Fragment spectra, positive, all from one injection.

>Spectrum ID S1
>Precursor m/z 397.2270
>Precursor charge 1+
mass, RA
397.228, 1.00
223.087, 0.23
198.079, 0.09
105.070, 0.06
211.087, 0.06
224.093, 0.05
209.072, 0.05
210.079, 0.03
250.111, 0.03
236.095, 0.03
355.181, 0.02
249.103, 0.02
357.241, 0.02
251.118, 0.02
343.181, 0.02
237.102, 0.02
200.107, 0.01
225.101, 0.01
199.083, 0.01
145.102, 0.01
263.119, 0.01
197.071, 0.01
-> The ion is C27H29N2O+. tR 1720 s.
Peaks:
- 105.070 = C8H9+
- 145.102 = C11H13+
- 197.071 = C12H9N2O+
- 198.079 = C12H10N2O+•
- 200.107 = C13H14NO+ loss of C14H15N
- 209.072 = C13H9N2O+ loss of C14H20
- 210.079 = C13H10N2O+•
- 211.087 = C13H11N2O+ loss of C14H18
- 223.087 = C14H11N2O+ loss of C13H18
- 236.095 = C15H12N2O+•
- 237.102 = C15H13N2O+ loss of C12H16
- 249.103 = C16H13N2O+ loss of C11H16
- 250.111 = C16H14N2O+•
- 251.118 = C16H15N2O+ loss of C11H14
- 263.119 = C17H15N2O+ loss of C10H14
- 343.181 = C23H23N2O+ loss of C4H6
- 355.181 = C24H23N2O+ loss of C3H6
- 397.228 = C27H29N2O+ precursor

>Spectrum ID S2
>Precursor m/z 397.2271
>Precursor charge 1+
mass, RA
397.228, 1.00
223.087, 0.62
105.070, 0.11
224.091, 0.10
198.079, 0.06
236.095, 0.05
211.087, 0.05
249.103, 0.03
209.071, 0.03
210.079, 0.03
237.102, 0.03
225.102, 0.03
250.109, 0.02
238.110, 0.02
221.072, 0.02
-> The ion is C27H29N2O+. tR 1722 s.
Peaks:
- 105.070 = C8H9+
- 209.071 = C13H9N2O+ loss of C14H20
- 211.087 = C13H11N2O+ loss of C14H18
- 223.087 = C14H11N2O+ loss of C13H18
- 225.102 = C14H13N2O+ loss of C13H16
- 237.102 = C15H13N2O+ loss of C12H16
- 249.103 = C16H13N2O+ loss of C11H16
- 397.228 = C27H29N2O+ precursor

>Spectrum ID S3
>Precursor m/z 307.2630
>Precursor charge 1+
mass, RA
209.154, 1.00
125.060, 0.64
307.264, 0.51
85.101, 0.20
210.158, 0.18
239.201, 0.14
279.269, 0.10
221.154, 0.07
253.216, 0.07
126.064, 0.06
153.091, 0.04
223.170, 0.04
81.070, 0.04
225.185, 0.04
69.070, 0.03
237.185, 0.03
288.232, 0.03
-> Ion C20H35O2+, likely [M+H]+ of C20H34O2; structure open. tR 1722 s.
Peaks:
- 85.101 = C6H13+
- 125.060 = C7H9O2+ loss of C13H26
- 209.154 = C13H21O2+ loss of C7H14
- 221.154 = C14H21O2+ loss of C6H14
- 239.201 = C15H27O2+ loss of C5H8
- 253.216 = C16H29O2+ loss of C4H6
- 279.269 = C19H35O+ loss of CO
- 307.264 = C20H35O2+ precursor

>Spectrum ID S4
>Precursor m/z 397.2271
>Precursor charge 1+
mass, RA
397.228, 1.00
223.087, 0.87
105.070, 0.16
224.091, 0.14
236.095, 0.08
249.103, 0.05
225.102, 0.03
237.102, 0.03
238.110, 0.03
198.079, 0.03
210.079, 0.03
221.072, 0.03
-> The ion is C27H29N2O+. tR 1723 s.
Peaks:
- 105.070 = C8H9+
- 223.087 = C14H11N2O+ loss of C13H18
- 249.103 = C16H13N2O+ loss of C11H16
- 397.228 = C27H29N2O+ precursor

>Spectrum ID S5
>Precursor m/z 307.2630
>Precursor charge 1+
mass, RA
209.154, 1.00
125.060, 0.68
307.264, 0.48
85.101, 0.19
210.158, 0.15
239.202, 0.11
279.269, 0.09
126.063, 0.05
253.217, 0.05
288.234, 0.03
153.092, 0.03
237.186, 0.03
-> Ion C20H35O2+, likely [M+H]+ of C20H34O2; structure open. tR 1724 s.
Peaks:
- 85.101 = C6H13+
- 125.060 = C7H9O2+ loss of C13H26
- 209.154 = C13H21O2+ loss of C7H14
- 239.202 = C15H27O2+ loss of C5H8
- 253.217 = C16H29O2+ loss of C4H6
- 279.269 = C19H35O+ loss of CO
- 307.264 = C20H35O2+ precursor

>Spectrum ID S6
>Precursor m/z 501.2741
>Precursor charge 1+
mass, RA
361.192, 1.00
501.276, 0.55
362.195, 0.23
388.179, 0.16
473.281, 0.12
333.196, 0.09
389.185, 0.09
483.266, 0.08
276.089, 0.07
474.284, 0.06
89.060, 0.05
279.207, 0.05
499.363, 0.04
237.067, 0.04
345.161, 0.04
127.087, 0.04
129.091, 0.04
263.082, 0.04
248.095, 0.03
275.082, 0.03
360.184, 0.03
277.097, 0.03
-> Ion formula probably C31H37N2O4+. tR 1724 s.
Peaks:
- 127.087 = C6H11N2O+
- 129.091 = C7H13O2+
- 237.067 = C14H9N2O2+
- 263.082 = C16H11N2O2+
- 279.207 = C16H27N2O2+
- 333.196 = C22H25N2O+ loss of C9H12O3
- 345.161 = C22H21N2O2+ loss of C9H16O2
- 361.192 = C23H25N2O2+ loss of C8H12O2
- 388.179 = C24H24N2O3+•
- 389.185 = C24H25N2O3+ loss of C7H12O
- 473.281 = C30H37N2O3+ loss of CO
- 483.266 = C31H35N2O3+ loss of H2O
- 501.276 = C31H37N2O4+ precursor

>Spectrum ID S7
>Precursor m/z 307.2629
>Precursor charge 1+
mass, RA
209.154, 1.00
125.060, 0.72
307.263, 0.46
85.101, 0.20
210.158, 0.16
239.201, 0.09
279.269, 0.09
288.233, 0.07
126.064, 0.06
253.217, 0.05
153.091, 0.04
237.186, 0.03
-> Ion C20H35O2+, likely [M+H]+ of C20H34O2; structure open. tR 1725 s.
Peaks:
- 85.101 = C6H13+
- 125.060 = C7H9O2+ loss of C13H26
- 153.091 = C9H13O2+ loss of C11H22
- 209.154 = C13H21O2+ loss of C7H14
- 239.201 = C15H27O2+ loss of C5H8
- 253.217 = C16H29O2+ loss of C4H6
- 279.269 = C19H35O+ loss of CO
- 307.263 = C20H35O2+ precursor

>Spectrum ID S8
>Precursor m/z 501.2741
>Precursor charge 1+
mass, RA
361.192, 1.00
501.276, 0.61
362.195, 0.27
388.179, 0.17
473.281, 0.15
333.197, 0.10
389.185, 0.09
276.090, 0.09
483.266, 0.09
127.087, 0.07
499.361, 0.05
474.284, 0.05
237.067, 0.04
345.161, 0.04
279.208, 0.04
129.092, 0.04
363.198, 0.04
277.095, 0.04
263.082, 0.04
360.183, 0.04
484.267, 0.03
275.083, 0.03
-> Ion formula probably C31H37N2O4+. tR 1725 s.
Peaks:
- 127.087 = C6H11N2O+
- 129.092 = C7H13O2+
- 237.067 = C14H9N2O2+
- 279.208 = C16H27N2O2+
- 333.197 = C22H25N2O+ loss of C9H12O3
- 345.161 = C22H21N2O2+ loss of C9H16O2
- 361.192 = C23H25N2O2+ loss of C8H12O2
- 388.179 = C24H24N2O3+•
- 389.185 = C24H25N2O3+ loss of C7H12O
- 473.281 = C30H37N2O3+ loss of CO
- 483.266 = C31H35N2O3+ loss of H2O
- 501.276 = C31H37N2O4+ precursor

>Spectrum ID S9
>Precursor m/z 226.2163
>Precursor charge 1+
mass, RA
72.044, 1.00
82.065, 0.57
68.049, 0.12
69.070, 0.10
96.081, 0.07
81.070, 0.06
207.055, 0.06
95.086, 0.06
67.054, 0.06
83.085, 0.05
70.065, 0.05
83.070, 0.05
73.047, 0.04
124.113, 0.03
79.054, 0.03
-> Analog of pentadec-2-enal oxime (CCCCCCCCCCCCC=CC=NO); mass difference -14.0157, -CH2. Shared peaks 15, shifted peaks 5. Ion C14H28NO+, neutral C14H27NO. Most simply one CH2 fewer (demethylated form or lower homolog), position undetermined. The scaffold is a hypothesis. tR 1736 s.
Peaks:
- 67.054 = C5H7+ loss of C9H21NO
- 68.049 = C4H6N+ loss of C10H22O
- 69.070 = C5H9+ loss of C9H19NO
- 70.065 = C4H8N+ loss of C10H20O
- 72.044 = C3H6NO+ loss of C11H22
- 79.054 = C6H7+ loss of C8H21NO
- 81.070 = C6H9+ loss of C8H19NO
- 82.065 = C5H8N+ loss of C9H20O
- 83.085 = C6H11+ loss of C8H17NO
- 95.086 = C7H11+ loss of C7H17NO
- 96.081 = C6H10N+ loss of C8H18O
- 124.113 = C8H14N+ loss of C6H14O

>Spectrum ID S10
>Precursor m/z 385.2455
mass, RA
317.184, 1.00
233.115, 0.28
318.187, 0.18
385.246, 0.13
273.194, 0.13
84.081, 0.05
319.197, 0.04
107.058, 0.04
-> No confident match or formula. tR 1736 s.

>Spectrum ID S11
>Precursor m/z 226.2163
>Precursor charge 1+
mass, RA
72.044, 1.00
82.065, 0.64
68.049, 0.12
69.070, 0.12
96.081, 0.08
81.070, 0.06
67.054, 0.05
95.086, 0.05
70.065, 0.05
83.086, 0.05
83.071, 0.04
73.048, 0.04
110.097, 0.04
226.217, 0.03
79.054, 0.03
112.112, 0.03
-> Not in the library, but it fragments like pentadec-2-enal oxime (CCCCCCCCCCCCC=CC=NO) offset by -14.0157 = -CH2. (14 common, 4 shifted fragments) Likely C14H27NO, observed as [M+H]+. Likely change: one CH2 fewer (demethylated form or lower homolog). The link is tentative. tR 1737 s.
Peaks:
- 67.054 = C5H7+ loss of C9H21NO
- 68.049 = C4H6N+ loss of C10H22O
- 69.070 = C5H9+ loss of C9H19NO
- 70.065 = C4H8N+ loss of C10H20O
- 72.044 = C3H6NO+ loss of C11H22
- 79.054 = C6H7+ loss of C8H21NO
- 81.070 = C6H9+ loss of C8H19NO
- 82.065 = C5H8N+ loss of C9H20O
- 83.086 = C6H11+ loss of C8H17NO
- 95.086 = C7H11+ loss of C7H17NO
- 96.081 = C6H10N+ loss of C8H18O
- 110.097 = C7H12N+ loss of C7H16O
- 112.112 = C7H14N+ loss of C7H14O
- 226.217 = C14H28NO+ precursor

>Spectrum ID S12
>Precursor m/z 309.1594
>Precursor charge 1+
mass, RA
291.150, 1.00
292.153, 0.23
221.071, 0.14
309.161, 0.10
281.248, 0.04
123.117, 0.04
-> Ion C19H21N2O2+, likely [M+H]+ of C19H20N2O2; structure open. tR 1738 s.
Peaks:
- 221.071 = C14H9N2O+ loss of C5H12O
- 291.150 = C19H19N2O+ loss of H2O
- 309.161 = C19H21N2O2+ precursor

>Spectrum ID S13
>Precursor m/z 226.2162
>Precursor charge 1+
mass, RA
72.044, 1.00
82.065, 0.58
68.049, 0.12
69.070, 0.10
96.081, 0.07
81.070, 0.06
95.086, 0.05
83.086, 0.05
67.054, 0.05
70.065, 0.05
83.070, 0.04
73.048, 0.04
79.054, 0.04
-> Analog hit: pentadec-2-enal oxime | CCCCCCCCCCCCC=CC=NO | [M+H]+ | delta -14.0157 | -CH2. 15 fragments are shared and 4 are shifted. That gives C14H27NO ([M+H]+). Probably one CH2 fewer (demethylated form or lower homolog); the site is not known. The formula is firmer than the structure. tR 1739 s.
Peaks:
- 67.054 = C5H7+ loss of C9H21NO
- 68.049 = C4H6N+ loss of C10H22O
- 69.070 = C5H9+ loss of C9H19NO
- 70.065 = C4H8N+ loss of C10H20O
- 72.044 = C3H6NO+ loss of C11H22
- 79.054 = C6H7+ loss of C8H21NO
- 81.070 = C6H9+ loss of C8H19NO
- 82.065 = C5H8N+ loss of C9H20O
- 83.086 = C6H11+ loss of C8H17NO
- 95.086 = C7H11+ loss of C7H17NO
- 96.081 = C6H10N+ loss of C8H18O

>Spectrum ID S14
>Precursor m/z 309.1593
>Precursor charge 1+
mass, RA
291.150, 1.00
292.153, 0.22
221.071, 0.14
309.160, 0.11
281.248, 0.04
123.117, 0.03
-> Ion C19H21N2O2+, likely [M+H]+ of C19H20N2O2; structure open. tR 1740 s.
Peaks:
- 221.071 = C14H9N2O+ loss of C5H12O
- 291.150 = C19H19N2O+ loss of H2O
- 309.160 = C19H21N2O2+ precursor

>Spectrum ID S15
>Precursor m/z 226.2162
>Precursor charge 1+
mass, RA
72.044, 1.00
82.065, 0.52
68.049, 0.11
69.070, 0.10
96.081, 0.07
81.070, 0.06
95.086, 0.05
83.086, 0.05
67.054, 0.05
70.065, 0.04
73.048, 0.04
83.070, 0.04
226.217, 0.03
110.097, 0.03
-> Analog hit: pentadec-2-enal oxime | CCCCCCCCCCCCC=CC=NO | [M+H]+ | delta -14.0157 | -CH2. (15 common, 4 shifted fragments) So [M+H]+ of C14H27NO. Probably one CH2 fewer (demethylated form or lower homolog); the site is not known. The link is tentative. tR 1740 s.
Peaks:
- 67.054 = C5H7+ loss of C9H21NO
- 68.049 = C4H6N+ loss of C10H22O
- 69.070 = C5H9+ loss of C9H19NO
- 70.065 = C4H8N+ loss of C10H20O
- 72.044 = C3H6NO+ loss of C11H22
- 81.070 = C6H9+ loss of C8H19NO
- 82.065 = C5H8N+ loss of C9H20O
- 83.086 = C6H11+ loss of C8H17NO
- 95.086 = C7H11+ loss of C7H17NO
- 96.081 = C6H10N+ loss of C8H18O
- 110.097 = C7H12N+ loss of C7H16O
- 226.217 = C14H28NO+ precursor

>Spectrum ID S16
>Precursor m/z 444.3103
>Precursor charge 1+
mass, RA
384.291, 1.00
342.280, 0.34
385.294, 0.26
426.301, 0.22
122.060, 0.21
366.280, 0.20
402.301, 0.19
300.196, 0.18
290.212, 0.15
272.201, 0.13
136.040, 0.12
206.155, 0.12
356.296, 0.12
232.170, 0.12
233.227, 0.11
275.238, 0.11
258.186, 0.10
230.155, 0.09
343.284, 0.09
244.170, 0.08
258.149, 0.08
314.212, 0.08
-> The ion is C27H42NO4+. tR 1745 s.
Peaks:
- 122.060 = C7H8NO+
- 136.040 = C7H6NO2+
- 206.155 = C13H20NO+
- 230.155 = C15H20NO+
- 232.170 = C15H22NO+
- 233.227 = C17H29+
- 244.170 = C16H22NO+
- 258.149 = C16H20NO2+ loss of C11H22O2
- 258.186 = C17H24NO+ loss of C10H18O3
- 272.201 = C18H26NO+ loss of C9H16O3
- 275.238 = C19H31O+ loss of C8H11NO3
- 290.212 = C18H28NO2+ loss of C9H14O2
- 300.196 = C19H26NO2+ loss of C8H16O2
- 314.212 = C20H28NO2+ loss of C7H14O2
- 342.280 = C23H36NO+ loss of C4H6O3
- 356.296 = C24H38NO+ loss of C3H4O3
- 366.280 = C25H36NO+ loss of C2H6O3
- 384.291 = C25H38NO2+ loss of C2H4O2
- 402.301 = C25H40NO3+ loss of C2H2O
- 426.301 = C27H40NO3+ loss of H2O

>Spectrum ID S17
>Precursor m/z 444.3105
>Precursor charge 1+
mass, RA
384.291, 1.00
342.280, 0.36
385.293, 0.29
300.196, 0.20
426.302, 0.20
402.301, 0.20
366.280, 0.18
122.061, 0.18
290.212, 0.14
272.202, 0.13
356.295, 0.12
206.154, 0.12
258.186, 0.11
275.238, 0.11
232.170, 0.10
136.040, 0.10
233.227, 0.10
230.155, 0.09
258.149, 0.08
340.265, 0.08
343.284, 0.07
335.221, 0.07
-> The ion is C27H42NO4+. tR 1747 s.
Peaks:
- 122.061 = C7H8NO+
- 136.040 = C7H6NO2+
- 206.154 = C13H20NO+
- 230.155 = C15H20NO+
- 232.170 = C15H22NO+
- 233.227 = C17H29+
- 258.149 = C16H20NO2+ loss of C11H22O2
- 258.186 = C17H24NO+ loss of C10H18O3
- 272.202 = C18H26NO+ loss of C9H16O3
- 275.238 = C19H31O+ loss of C8H11NO3
- 290.212 = C18H28NO2+ loss of C9H14O2
- 300.196 = C19H26NO2+ loss of C8H16O2
- 340.265 = C23H34NO+ loss of C4H8O3
- 342.280 = C23H36NO+ loss of C4H6O3
- 356.295 = C24H38NO+ loss of C3H4O3
- 366.280 = C25H36NO+ loss of C2H6O3
- 384.291 = C25H38NO2+ loss of C2H4O2
- 402.301 = C25H40NO3+ loss of C2H2O
- 426.302 = C27H40NO3+ loss of H2O

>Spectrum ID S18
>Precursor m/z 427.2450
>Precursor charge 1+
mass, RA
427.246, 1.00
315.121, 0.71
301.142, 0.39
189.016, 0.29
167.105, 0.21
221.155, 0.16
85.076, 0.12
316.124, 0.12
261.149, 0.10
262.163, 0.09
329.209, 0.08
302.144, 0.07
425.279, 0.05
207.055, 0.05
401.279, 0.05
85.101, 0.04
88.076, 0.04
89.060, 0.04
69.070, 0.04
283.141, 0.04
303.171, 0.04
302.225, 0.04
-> Ion C24H36NaO5+, likely [M+Na]+ of C24H36O5; structure open. tR 1748 s.
Chance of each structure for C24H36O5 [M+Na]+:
- 2-O-octanoyl 1-O-octyl benzene-1,2-dicarboxylate, CCCCCCCCOC(=O)c1ccccc1C(=O)OC(=O)CCCCCCC, p=0.13
- not listed, p=0.87
Peaks:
- 69.070 = C5H9+
- 85.101 = C6H13+
- 167.105 = C8H16NaO2+
- 189.016 = C8H6NaO4+
- 221.155 = C14H21O2+
- 261.149 = C16H21O3+ loss of C8H15NaO2
- 301.142 = C16H22NaO4+ loss of C8H14O
- 315.121 = C16H20NaO5+ loss of C8H16
- 329.209 = C19H30NaO3+ loss of C5H6O2
- 427.246 = C24H36NaO5+ precursor

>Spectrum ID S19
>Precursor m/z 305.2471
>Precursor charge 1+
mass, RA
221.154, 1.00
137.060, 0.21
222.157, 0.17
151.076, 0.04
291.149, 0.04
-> The ion is C20H33O2+. tR 1750 s.
Peaks:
- 137.060 = C8H9O2+ loss of C12H24
- 151.076 = C9H11O2+ loss of C11H22
- 221.154 = C14H21O2+ loss of C6H12

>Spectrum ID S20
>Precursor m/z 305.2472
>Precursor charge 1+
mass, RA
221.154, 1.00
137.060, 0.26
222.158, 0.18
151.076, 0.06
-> The ion is C20H33O2+. tR 1751 s.
Peaks:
- 137.060 = C8H9O2+ loss of C12H24
- 151.076 = C9H11O2+ loss of C11H22
- 221.154 = C14H21O2+ loss of C6H12

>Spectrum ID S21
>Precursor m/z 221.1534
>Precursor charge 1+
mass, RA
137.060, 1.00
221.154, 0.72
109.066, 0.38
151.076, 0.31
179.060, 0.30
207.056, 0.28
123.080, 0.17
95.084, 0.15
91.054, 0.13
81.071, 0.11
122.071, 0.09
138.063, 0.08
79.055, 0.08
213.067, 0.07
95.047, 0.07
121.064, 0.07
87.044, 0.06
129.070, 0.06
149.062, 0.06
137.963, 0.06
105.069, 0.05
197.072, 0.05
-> The ion is C14H21O2+. tR 1752 s.
Peaks:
- 79.055 = C6H7+ loss of C8H14O2
- 81.071 = C6H9+ loss of C8H12O2
- 87.044 = C4H7O2+ loss of C10H14
- 91.054 = C7H7+ loss of C7H14O2
- 105.069 = C8H9+ loss of C6H12O2
- 109.066 = C7H9O+ loss of C7H12O
- 121.064 = C8H9O+ loss of C6H12O
- 123.080 = C8H11O+ loss of C6H10O
- 137.060 = C8H9O2+ loss of C6H12
- 151.076 = C9H11O2+ loss of C5H10
- 221.154 = C14H21O2+ precursor

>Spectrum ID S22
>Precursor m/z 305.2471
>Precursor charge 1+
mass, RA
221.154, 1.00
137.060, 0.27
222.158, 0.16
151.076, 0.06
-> The ion is C20H33O2+. tR 1753 s.
Peaks:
- 137.060 = C8H9O2+ loss of C12H24
- 151.076 = C9H11O2+ loss of C11H22
- 221.154 = C14H21O2+ loss of C6H12

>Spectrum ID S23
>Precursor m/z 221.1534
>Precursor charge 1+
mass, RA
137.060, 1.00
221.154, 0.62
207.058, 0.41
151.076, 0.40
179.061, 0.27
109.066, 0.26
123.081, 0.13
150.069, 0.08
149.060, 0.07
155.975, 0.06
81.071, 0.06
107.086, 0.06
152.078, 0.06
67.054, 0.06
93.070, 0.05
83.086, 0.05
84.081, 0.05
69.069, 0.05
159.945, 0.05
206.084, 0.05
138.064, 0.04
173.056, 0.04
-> The ion is C14H21O2+. tR 1753 s.
Peaks:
- 67.054 = C5H7+ loss of C9H14O2
- 69.069 = C5H9+ loss of C9H12O2
- 81.071 = C6H9+ loss of C8H12O2
- 83.086 = C6H11+ loss of C8H10O2
- 93.070 = C7H9+ loss of C7H12O2
- 107.086 = C8H11+ loss of C6H10O2
- 109.066 = C7H9O+ loss of C7H12O
- 123.081 = C8H11O+ loss of C6H10O
- 137.060 = C8H9O2+ loss of C6H12
- 149.060 = C9H9O2+ loss of C5H12
- 151.076 = C9H11O2+ loss of C5H10
- 221.154 = C14H21O2+ precursor

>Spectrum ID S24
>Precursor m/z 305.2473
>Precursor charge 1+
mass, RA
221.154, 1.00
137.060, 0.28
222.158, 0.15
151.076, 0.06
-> The ion is C20H33O2+. tR 1754 s.
Peaks:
- 137.060 = C8H9O2+ loss of C12H24
- 151.076 = C9H11O2+ loss of C11H22
- 221.154 = C14H21O2+ loss of C6H12

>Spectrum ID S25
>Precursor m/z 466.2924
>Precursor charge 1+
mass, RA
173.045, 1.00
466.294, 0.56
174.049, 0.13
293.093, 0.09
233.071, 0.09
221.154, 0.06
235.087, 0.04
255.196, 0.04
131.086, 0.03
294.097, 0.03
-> The ion is C27H41NNaO4+. This ion alone may not settle the call. tR 1757 s.
Peaks:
- 173.045 = C8H8NNaO2+•
- 221.154 = C14H21O2+
- 466.294 = C27H41NNaO4+ precursor

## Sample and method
Organism or sample type: Pseudomonas aurantiaca
Mass spectrometer: maXis
Preparation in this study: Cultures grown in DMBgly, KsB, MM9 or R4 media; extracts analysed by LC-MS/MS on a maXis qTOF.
This injection: strain: PB-St2; medium: KsB
Dataset: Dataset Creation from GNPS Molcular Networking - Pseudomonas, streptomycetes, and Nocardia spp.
